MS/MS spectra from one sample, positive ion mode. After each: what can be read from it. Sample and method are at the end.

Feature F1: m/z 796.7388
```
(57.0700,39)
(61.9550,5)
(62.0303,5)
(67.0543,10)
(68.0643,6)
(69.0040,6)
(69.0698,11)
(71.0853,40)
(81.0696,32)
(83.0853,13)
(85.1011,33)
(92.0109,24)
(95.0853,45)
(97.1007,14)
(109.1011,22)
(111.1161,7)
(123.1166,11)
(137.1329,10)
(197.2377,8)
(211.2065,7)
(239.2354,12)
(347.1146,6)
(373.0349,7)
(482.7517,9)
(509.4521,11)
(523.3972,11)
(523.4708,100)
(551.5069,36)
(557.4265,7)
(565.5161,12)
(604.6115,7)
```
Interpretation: Lipid: TG 46:0 (C49H94O6, [M+NH4]+). It comes off at 1526 s. CE 30.
Peak assignments: m/z 57.0700 C4H9+ | m/z 67.0543 C5H7+ | m/z 69.0698 C5H9+ | m/z 71.0853 C5H11+ | m/z 81.0696 C6H9+ | m/z 83.0853 C6H11+ | m/z 85.1011 C6H13+ | m/z 95.0853 C7H11+ | m/z 97.1007 C7H13+ | m/z 109.1011 C8H13+ | m/z 111.1161 C8H15+ | m/z 123.1166 C9H15+ | m/z 137.1329 C10H17+ | m/z 239.2354 C16H31O+ | m/z 523.4708 C33H63O4+ | m/z 565.5161 C36H69O4+

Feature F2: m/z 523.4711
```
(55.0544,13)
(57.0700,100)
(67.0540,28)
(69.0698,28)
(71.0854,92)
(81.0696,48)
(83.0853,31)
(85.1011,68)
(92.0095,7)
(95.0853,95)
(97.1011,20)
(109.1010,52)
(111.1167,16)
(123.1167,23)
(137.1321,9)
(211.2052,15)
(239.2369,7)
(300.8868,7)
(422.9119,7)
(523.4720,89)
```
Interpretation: Composition C33H63O4+; not identified further. It comes off at 1527 s. CE 30.
Peak assignments: m/z 55.0544 C4H7+ | m/z 57.0700 C4H9+ | m/z 67.0540 C5H7+ | m/z 69.0698 C5H9+ | m/z 71.0854 C5H11+ | m/z 81.0696 C6H9+ | m/z 83.0853 C6H11+ | m/z 85.1011 C6H13+ | m/z 95.0853 C7H11+ | m/z 97.1011 C7H13+ | m/z 109.1010 C8H13+ | m/z 111.1167 C8H15+ | m/z 123.1167 C9H15+ | m/z 137.1321 C10H17+ | m/z 211.2052 C14H27O+ | m/z 239.2369 C16H31O+ | m/z 523.4720 C33H63O4+ precursor

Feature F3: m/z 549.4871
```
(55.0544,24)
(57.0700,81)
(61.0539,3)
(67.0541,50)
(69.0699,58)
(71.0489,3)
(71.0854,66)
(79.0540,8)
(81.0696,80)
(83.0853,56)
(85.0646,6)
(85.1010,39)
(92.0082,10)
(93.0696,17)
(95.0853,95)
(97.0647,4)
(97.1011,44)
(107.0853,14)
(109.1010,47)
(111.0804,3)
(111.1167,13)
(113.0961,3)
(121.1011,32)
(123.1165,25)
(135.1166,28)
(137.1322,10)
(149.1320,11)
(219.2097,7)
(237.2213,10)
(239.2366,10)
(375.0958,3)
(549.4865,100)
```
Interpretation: Composition C35H65O4+; not identified further. It comes off at 1527 s. CE 30.
Peak assignments: m/z 55.0544 C4H7+ | m/z 57.0700 C4H9+ | m/z 67.0541 C5H7+ | m/z 69.0699 C5H9+ | m/z 71.0854 C5H11+ | m/z 79.0540 C6H7+ | m/z 81.0696 C6H9+ | m/z 83.0853 C6H11+ | m/z 85.0646 C5H9O+ | m/z 85.1010 C6H13+ | m/z 93.0696 C7H9+ | m/z 95.0853 C7H11+ | m/z 97.0647 C6H9O+ | m/z 97.1011 C7H13+ | m/z 107.0853 C8H11+ | m/z 109.1010 C8H13+ | m/z 111.1167 C8H15+ | m/z 121.1011 C9H13+ | m/z 123.1165 C9H15+ | m/z 135.1166 C10H15+ | m/z 137.1322 C10H17+ | m/z 149.1320 C11H17+ | m/z 219.2097 C16H27+ | m/z 237.2213 C16H29O+ | m/z 239.2366 C16H31O+ | m/z 549.4865 C35H65O4+ precursor

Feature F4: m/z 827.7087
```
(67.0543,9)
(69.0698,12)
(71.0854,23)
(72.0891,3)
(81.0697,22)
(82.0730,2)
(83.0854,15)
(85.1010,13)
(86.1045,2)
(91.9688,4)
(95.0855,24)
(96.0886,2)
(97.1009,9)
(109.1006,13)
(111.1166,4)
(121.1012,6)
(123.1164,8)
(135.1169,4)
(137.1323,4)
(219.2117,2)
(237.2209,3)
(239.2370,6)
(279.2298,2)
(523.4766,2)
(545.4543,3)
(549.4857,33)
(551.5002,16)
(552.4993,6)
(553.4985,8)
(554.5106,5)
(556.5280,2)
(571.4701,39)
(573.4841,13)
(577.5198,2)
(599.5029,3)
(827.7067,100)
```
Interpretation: Ion C51H96NaO6+, likely [M+Na]+ of C51H96O6; structure open. Likely class: Glycerolipids. It comes off at 1528 s. CE 30.
Peak assignments: m/z 67.0543 C5H7+ | m/z 69.0698 C5H9+ | m/z 71.0854 C5H11+ | m/z 81.0697 C6H9+ | m/z 83.0854 C6H11+ | m/z 85.1010 C6H13+ | m/z 95.0855 C7H11+ | m/z 97.1009 C7H13+ | m/z 109.1006 C8H13+ | m/z 111.1166 C8H15+ | m/z 121.1012 C9H13+ | m/z 123.1164 C9H15+ | m/z 135.1169 C10H15+ | m/z 137.1323 C10H17+ | m/z 237.2209 C16H29O+ | m/z 239.2370 C16H31O+ | m/z 279.2298 C16H32NaO2+ | m/z 571.4701 C35H64NaO4+ | m/z 577.5198 C37H69O4+ | m/z 827.7067 C51H96NaO6+ precursor

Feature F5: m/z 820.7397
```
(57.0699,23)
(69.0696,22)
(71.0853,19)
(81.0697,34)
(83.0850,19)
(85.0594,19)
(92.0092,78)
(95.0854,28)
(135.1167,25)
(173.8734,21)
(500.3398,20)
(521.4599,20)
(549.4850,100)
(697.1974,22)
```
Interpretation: Ion C51H98NO6+, likely [M+NH4]+ of C51H94O6; structure open. Likely class: Glycerolipids. It comes off at 1530 s. CE 30.
Peak assignments: m/z 57.0699 C4H9+ | m/z 69.0696 C5H9+ | m/z 71.0853 C5H11+ | m/z 81.0697 C6H9+ | m/z 83.0850 C6H11+ | m/z 95.0854 C7H11+ | m/z 135.1167 C10H15+ | m/z 549.4850 C35H65O4+

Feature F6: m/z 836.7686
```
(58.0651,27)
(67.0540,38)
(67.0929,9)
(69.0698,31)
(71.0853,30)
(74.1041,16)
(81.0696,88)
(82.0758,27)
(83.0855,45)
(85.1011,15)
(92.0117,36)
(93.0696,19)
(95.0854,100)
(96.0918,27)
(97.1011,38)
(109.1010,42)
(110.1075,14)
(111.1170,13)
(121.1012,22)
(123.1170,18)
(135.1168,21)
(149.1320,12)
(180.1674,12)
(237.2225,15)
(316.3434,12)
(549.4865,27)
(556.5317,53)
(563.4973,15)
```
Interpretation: Composition C52H102NO6+; not identified further. It comes off at 1530 s. CE 30.
Peak assignments: m/z 67.0540 C5H7+ | m/z 69.0698 C5H9+ | m/z 71.0853 C5H11+ | m/z 81.0696 C6H9+ | m/z 83.0855 C6H11+ | m/z 85.1011 C6H13+ | m/z 93.0696 C7H9+ | m/z 95.0854 C7H11+ | m/z 97.1011 C7H13+ | m/z 109.1010 C8H13+ | m/z 111.1170 C8H15+ | m/z 121.1012 C9H13+ | m/z 123.1170 C9H15+ | m/z 135.1168 C10H15+ | m/z 149.1320 C11H17+ | m/z 549.4865 C35H65O4+

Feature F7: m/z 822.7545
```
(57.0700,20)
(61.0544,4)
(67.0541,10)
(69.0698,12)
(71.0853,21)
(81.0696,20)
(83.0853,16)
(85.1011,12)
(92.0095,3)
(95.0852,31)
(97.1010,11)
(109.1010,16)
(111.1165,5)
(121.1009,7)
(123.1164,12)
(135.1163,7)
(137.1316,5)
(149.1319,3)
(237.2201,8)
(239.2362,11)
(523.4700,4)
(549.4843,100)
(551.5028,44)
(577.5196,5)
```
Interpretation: triacylglycerol; TG 48:1; C51H96O6; [M+NH4]+. It comes off at 1531 s. CE 30.
Peak assignments: m/z 57.0700 C4H9+ | m/z 67.0541 C5H7+ | m/z 69.0698 C5H9+ | m/z 71.0853 C5H11+ | m/z 81.0696 C6H9+ | m/z 83.0853 C6H11+ | m/z 85.1011 C6H13+ | m/z 95.0852 C7H11+ | m/z 97.1010 C7H13+ | m/z 109.1010 C8H13+ | m/z 111.1165 C8H15+ | m/z 121.1009 C9H13+ | m/z 123.1164 C9H15+ | m/z 135.1163 C10H15+ | m/z 137.1316 C10H17+ | m/z 237.2201 C16H29O+ | m/z 239.2362 C16H31O+ | m/z 549.4843 C35H65O4+ | m/z 551.5028 C35H67O4+ | m/z 577.5196 C37H69O4+

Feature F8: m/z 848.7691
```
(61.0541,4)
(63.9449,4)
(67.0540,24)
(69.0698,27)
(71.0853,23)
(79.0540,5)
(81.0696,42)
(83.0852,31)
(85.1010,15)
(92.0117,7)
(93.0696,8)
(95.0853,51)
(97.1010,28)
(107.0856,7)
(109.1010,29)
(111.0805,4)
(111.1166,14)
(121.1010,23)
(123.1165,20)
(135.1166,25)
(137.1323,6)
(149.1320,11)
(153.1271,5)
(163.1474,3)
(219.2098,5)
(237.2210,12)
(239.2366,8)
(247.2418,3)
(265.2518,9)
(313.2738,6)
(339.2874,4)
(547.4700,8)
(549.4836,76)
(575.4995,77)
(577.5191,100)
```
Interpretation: Level 3: TG 50:2 | C53H98O6 | [M+NH4]+. Only the total of carbons and double bonds is known. It comes off at 1532 s. CE 30.
Peak assignments: m/z 67.0540 C5H7+ | m/z 69.0698 C5H9+ | m/z 71.0853 C5H11+ | m/z 79.0540 C6H7+ | m/z 81.0696 C6H9+ | m/z 83.0852 C6H11+ | m/z 85.1010 C6H13+ | m/z 93.0696 C7H9+ | m/z 95.0853 C7H11+ | m/z 97.1010 C7H13+ | m/z 107.0856 C8H11+ | m/z 109.1010 C8H13+ | m/z 111.1166 C8H15+ | m/z 121.1010 C9H13+ | m/z 123.1165 C9H15+ | m/z 135.1166 C10H15+ | m/z 137.1323 C10H17+ | m/z 149.1320 C11H17+ | m/z 153.1271 C10H17O+ | m/z 219.2098 C16H27+ | m/z 237.2210 C16H29O+ | m/z 239.2366 C16H31O+ | m/z 265.2518 C18H33O+ | m/z 313.2738 C19H37O3+ | m/z 547.4700 C35H63O4+ | m/z 577.5191 C37H69O4+

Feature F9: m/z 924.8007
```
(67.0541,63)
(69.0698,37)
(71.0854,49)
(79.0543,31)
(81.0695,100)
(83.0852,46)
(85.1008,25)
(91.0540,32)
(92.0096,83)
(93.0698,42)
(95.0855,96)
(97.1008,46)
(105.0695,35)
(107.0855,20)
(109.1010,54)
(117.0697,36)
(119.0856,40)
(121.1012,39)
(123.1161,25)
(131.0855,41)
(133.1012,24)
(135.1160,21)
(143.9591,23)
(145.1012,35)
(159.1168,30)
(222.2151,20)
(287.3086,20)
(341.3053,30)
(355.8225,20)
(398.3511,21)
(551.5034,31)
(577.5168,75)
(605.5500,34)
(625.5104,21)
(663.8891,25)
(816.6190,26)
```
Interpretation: Best ion formula, uncertain: C59H106NO6+. It comes off at 1532 s. CE 30.
Peak assignments: m/z 67.0541 C5H7+ | m/z 69.0698 C5H9+ | m/z 71.0854 C5H11+ | m/z 79.0543 C6H7+ | m/z 81.0695 C6H9+ | m/z 83.0852 C6H11+ | m/z 85.1008 C6H13+ | m/z 91.0540 C7H7+ | m/z 93.0698 C7H9+ | m/z 95.0855 C7H11+ | m/z 97.1008 C7H13+ | m/z 105.0695 C8H9+ | m/z 107.0855 C8H11+ | m/z 109.1010 C8H13+ | m/z 117.0697 C9H9+ | m/z 119.0856 C9H11+ | m/z 121.1012 C9H13+ | m/z 123.1161 C9H15+ | m/z 131.0855 C10H11+ | m/z 133.1012 C10H13+ | m/z 135.1160 C10H15+ | m/z 145.1012 C11H13+ | m/z 159.1168 C12H15+ | m/z 341.3053 C21H41O3+ | m/z 551.5034 C35H67O4+ | m/z 577.5168 C37H69O4+ | m/z 605.5500 C39H73O4+

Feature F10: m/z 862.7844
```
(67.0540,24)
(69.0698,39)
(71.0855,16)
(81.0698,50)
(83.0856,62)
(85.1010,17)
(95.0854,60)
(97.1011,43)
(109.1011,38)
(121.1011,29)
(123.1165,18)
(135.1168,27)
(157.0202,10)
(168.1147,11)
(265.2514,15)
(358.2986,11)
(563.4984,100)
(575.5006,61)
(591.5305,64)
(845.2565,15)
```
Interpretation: Level 3: TG 51:2 | C54H100O6 | [M+NH4]+. Sum composition; the individual chains are not resolved. It comes off at 1533 s. CE 30.
Peak assignments: m/z 67.0540 C5H7+ | m/z 69.0698 C5H9+ | m/z 71.0855 C5H11+ | m/z 81.0698 C6H9+ | m/z 83.0856 C6H11+ | m/z 85.1010 C6H13+ | m/z 95.0854 C7H11+ | m/z 97.1011 C7H13+ | m/z 109.1011 C8H13+ | m/z 121.1011 C9H13+ | m/z 123.1165 C9H15+ | m/z 135.1168 C10H15+ | m/z 265.2514 C18H33O+ | m/z 575.5006 C37H67O4+

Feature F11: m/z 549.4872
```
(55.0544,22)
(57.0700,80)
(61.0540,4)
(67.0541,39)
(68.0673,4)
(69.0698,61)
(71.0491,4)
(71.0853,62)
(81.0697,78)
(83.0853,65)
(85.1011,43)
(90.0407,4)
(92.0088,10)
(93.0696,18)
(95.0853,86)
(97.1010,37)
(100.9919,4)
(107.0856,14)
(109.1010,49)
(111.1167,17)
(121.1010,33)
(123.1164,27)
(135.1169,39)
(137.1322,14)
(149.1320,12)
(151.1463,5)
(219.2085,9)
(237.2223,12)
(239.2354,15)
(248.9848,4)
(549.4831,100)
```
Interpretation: Level 4: C35H65O4+. Co-elutes with F5, which gives this ion as a fragment: possibly formed in the source. It comes off at 1534 s. CE 30.
Peak assignments: m/z 55.0544 C4H7+ | m/z 57.0700 C4H9+ | m/z 67.0541 C5H7+ | m/z 69.0698 C5H9+ | m/z 71.0491 C4H7O+ | m/z 71.0853 C5H11+ | m/z 81.0697 C6H9+ | m/z 83.0853 C6H11+ | m/z 85.1011 C6H13+ | m/z 93.0696 C7H9+ | m/z 95.0853 C7H11+ | m/z 97.1010 C7H13+ | m/z 107.0856 C8H11+ | m/z 109.1010 C8H13+ | m/z 111.1167 C8H15+ | m/z 121.1010 C9H13+ | m/z 123.1164 C9H15+ | m/z 135.1169 C10H15+ | m/z 137.1322 C10H17+ | m/z 149.1320 C11H17+ | m/z 549.4831 C35H65O4+ precursor

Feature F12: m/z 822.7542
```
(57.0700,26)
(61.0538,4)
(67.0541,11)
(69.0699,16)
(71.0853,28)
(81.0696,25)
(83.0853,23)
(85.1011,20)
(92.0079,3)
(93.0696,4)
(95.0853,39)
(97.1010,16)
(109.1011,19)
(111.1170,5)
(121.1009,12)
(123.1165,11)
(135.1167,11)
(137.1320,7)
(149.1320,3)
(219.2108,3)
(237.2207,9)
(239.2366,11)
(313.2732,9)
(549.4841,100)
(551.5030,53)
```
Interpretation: triacylglycerol; TG 48:1; C51H96O6; [M+NH4]+. Only the total of carbons and double bonds is known. It comes off at 1538 s. CE 30.
Peak assignments: m/z 57.0700 C4H9+ | m/z 67.0541 C5H7+ | m/z 69.0699 C5H9+ | m/z 71.0853 C5H11+ | m/z 81.0696 C6H9+ | m/z 83.0853 C6H11+ | m/z 85.1011 C6H13+ | m/z 93.0696 C7H9+ | m/z 95.0853 C7H11+ | m/z 97.1010 C7H13+ | m/z 109.1011 C8H13+ | m/z 111.1170 C8H15+ | m/z 121.1009 C9H13+ | m/z 123.1165 C9H15+ | m/z 135.1167 C10H15+ | m/z 137.1320 C10H17+ | m/z 237.2207 C16H29O+ | m/z 239.2366 C16H31O+ | m/z 313.2732 C19H37O3+ | m/z 551.5030 C35H67O4+

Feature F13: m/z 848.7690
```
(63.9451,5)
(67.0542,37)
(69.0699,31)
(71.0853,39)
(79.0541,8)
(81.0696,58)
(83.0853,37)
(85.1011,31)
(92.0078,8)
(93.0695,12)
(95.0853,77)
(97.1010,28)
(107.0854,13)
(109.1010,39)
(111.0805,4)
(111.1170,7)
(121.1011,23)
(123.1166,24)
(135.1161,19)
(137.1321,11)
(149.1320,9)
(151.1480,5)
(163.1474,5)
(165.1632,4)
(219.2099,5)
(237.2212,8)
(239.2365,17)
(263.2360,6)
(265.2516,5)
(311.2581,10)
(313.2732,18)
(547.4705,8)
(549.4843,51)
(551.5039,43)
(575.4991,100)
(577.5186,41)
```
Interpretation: Lipid: TG 50:2 (C53H98O6, [M+NH4]+). Only the total of carbons and double bonds is known. It comes off at 1539 s. CE 30.
Peak assignments: m/z 67.0542 C5H7+ | m/z 69.0699 C5H9+ | m/z 71.0853 C5H11+ | m/z 79.0541 C6H7+ | m/z 81.0696 C6H9+ | m/z 83.0853 C6H11+ | m/z 85.1011 C6H13+ | m/z 93.0695 C7H9+ | m/z 95.0853 C7H11+ | m/z 97.1010 C7H13+ | m/z 107.0854 C8H11+ | m/z 109.1010 C8H13+ | m/z 111.0805 C7H11O+ | m/z 111.1170 C8H15+ | m/z 121.1011 C9H13+ | m/z 123.1166 C9H15+ | m/z 135.1161 C10H15+ | m/z 137.1321 C10H17+ | m/z 149.1320 C11H17+ | m/z 151.1480 C11H19+ | m/z 163.1474 C12H19+ | m/z 165.1632 C12H21+ | m/z 219.2099 C16H27+ | m/z 237.2212 C16H29O+ | m/z 239.2365 C16H31O+ | m/z 263.2360 C18H31O+ | m/z 265.2516 C18H33O+ | m/z 311.2581 C19H35O3+ | m/z 313.2732 C19H37O3+ | m/z 547.4705 C35H63O4+ | m/z 549.4843 C35H65O4+ | m/z 551.5039 C35H67O4+ | m/z 577.5186 C37H69O4+

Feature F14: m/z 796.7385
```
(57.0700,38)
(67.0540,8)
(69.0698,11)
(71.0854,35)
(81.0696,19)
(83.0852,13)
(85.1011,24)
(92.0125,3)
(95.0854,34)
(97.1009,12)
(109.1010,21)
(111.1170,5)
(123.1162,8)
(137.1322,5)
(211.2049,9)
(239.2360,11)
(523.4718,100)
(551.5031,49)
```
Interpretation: Level 3: TG 46:0 | C49H94O6 | [M+NH4]+. It comes off at 1540 s. CE 30.
Peak assignments: m/z 57.0700 C4H9+ | m/z 67.0540 C5H7+ | m/z 69.0698 C5H9+ | m/z 71.0854 C5H11+ | m/z 81.0696 C6H9+ | m/z 83.0852 C6H11+ | m/z 85.1011 C6H13+ | m/z 95.0854 C7H11+ | m/z 97.1009 C7H13+ | m/z 109.1010 C8H13+ | m/z 111.1170 C8H15+ | m/z 123.1162 C9H15+ | m/z 137.1322 C10H17+ | m/z 211.2049 C14H27O+ | m/z 239.2360 C16H31O+ | m/z 523.4718 C33H63O4+ | m/z 551.5031 C35H67O4+

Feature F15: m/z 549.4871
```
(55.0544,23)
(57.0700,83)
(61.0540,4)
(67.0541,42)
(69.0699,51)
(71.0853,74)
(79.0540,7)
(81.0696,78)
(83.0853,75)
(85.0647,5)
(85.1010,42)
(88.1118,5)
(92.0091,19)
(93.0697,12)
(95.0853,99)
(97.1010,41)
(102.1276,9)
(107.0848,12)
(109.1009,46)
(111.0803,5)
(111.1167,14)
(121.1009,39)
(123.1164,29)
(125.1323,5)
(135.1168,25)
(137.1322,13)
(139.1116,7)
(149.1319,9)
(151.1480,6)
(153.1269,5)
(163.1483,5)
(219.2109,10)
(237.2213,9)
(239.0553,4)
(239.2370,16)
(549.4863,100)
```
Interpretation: Composition C35H65O4+; not identified further. Likely class: Glycerolipids. It comes off at 1541 s. CE 30.
Peak assignments: m/z 55.0544 C4H7+ | m/z 57.0700 C4H9+ | m/z 67.0541 C5H7+ | m/z 69.0699 C5H9+ | m/z 71.0853 C5H11+ | m/z 79.0540 C6H7+ | m/z 81.0696 C6H9+ | m/z 83.0853 C6H11+ | m/z 85.0647 C5H9O+ | m/z 85.1010 C6H13+ | m/z 93.0697 C7H9+ | m/z 95.0853 C7H11+ | m/z 97.1010 C7H13+ | m/z 107.0848 C8H11+ | m/z 109.1009 C8H13+ | m/z 111.0803 C7H11O+ | m/z 111.1167 C8H15+ | m/z 121.1009 C9H13+ | m/z 123.1164 C9H15+ | m/z 125.1323 C9H17+ | m/z 135.1168 C10H15+ | m/z 137.1322 C10H17+ | m/z 139.1116 C9H15O+ | m/z 149.1319 C11H17+ | m/z 151.1480 C11H19+ | m/z 153.1269 C10H17O+ | m/z 163.1483 C12H19+ | m/z 219.2109 C16H27+ | m/z 237.2213 C16H29O+ | m/z 239.2370 C16H31O+ | m/z 549.4863 C35H65O4+ precursor

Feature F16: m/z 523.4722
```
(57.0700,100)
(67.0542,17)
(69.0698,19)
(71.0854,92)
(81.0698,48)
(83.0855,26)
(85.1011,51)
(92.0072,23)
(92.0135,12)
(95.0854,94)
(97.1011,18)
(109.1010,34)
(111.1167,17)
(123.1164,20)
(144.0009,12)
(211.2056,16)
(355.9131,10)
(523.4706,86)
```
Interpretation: Composition C33H63O4+; not identified further. Likely class: Glycerolipids. It comes off at 1541 s. CE 30.
Peak assignments: m/z 57.0700 C4H9+ | m/z 67.0542 C5H7+ | m/z 69.0698 C5H9+ | m/z 71.0854 C5H11+ | m/z 81.0698 C6H9+ | m/z 83.0855 C6H11+ | m/z 85.1011 C6H13+ | m/z 95.0854 C7H11+ | m/z 97.1011 C7H13+ | m/z 109.1010 C8H13+ | m/z 111.1167 C8H15+ | m/z 123.1164 C9H15+ | m/z 211.2056 C14H27O+ | m/z 523.4706 C33H63O4+ precursor

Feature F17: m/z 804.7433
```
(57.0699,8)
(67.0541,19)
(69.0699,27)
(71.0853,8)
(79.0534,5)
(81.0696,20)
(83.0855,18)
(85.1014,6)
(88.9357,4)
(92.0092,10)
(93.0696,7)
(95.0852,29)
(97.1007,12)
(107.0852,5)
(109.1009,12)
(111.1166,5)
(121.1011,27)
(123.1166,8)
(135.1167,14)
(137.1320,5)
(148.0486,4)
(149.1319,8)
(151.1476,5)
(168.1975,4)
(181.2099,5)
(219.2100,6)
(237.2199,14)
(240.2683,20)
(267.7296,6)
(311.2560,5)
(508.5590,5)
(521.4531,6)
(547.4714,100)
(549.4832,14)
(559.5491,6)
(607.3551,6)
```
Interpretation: Best ion formula, uncertain: C51H98NO5+. It comes off at 1542 s. CE 30.
Peak assignments: m/z 57.0699 C4H9+ | m/z 67.0541 C5H7+ | m/z 69.0699 C5H9+ | m/z 71.0853 C5H11+ | m/z 79.0534 C6H7+ | m/z 81.0696 C6H9+ | m/z 83.0855 C6H11+ | m/z 85.1014 C6H13+ | m/z 93.0696 C7H9+ | m/z 95.0852 C7H11+ | m/z 97.1007 C7H13+ | m/z 107.0852 C8H11+ | m/z 109.1009 C8H13+ | m/z 111.1166 C8H15+ | m/z 121.1011 C9H13+ | m/z 123.1166 C9H15+ | m/z 135.1167 C10H15+ | m/z 137.1320 C10H17+ | m/z 149.1319 C11H17+ | m/z 151.1476 C11H19+ | m/z 219.2100 C16H27+ | m/z 237.2199 C16H29O+ | m/z 240.2683 C16H34N+ | m/z 311.2560 C19H35O3+ | m/z 521.4531 C33H61O4+ | m/z 547.4714 C35H63O4+

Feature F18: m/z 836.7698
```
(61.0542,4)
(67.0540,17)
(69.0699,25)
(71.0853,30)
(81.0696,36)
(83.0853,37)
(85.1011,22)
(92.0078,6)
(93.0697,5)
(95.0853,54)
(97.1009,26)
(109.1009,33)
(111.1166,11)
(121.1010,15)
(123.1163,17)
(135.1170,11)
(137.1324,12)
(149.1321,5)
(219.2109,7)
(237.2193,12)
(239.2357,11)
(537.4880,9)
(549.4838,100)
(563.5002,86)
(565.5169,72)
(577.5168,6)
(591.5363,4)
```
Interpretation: [M+NH4]+ of TG 49:1, C52H98O6 (rule-based lipid annotation). It comes off at 1544 s. CE 30.
Peak assignments: m/z 67.0540 C5H7+ | m/z 69.0699 C5H9+ | m/z 71.0853 C5H11+ | m/z 81.0696 C6H9+ | m/z 83.0853 C6H11+ | m/z 85.1011 C6H13+ | m/z 93.0697 C7H9+ | m/z 95.0853 C7H11+ | m/z 97.1009 C7H13+ | m/z 109.1009 C8H13+ | m/z 111.1166 C8H15+ | m/z 121.1010 C9H13+ | m/z 123.1163 C9H15+ | m/z 135.1170 C10H15+ | m/z 137.1324 C10H17+ | m/z 149.1321 C11H17+ | m/z 219.2109 C16H27+ | m/z 239.2357 C16H31O+ | m/z 537.4880 C34H65O4+ | m/z 563.5002 C36H67O4+ | m/z 565.5169 C36H69O4+ | m/z 577.5168 C37H69O4+

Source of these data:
Sample origin: Mus musculus
Instrument: Thermo Q Exactive Orbitrap
Sample metadata: strain: 3T3-L1; material: differentiated adipocytes (cultured cells); cobalamin: 500 nM; genotype: Bckdha knockout; time: 96 h; treatment: iso-FA 16:0[D7] tracer; dose: 100 uM
Dataset: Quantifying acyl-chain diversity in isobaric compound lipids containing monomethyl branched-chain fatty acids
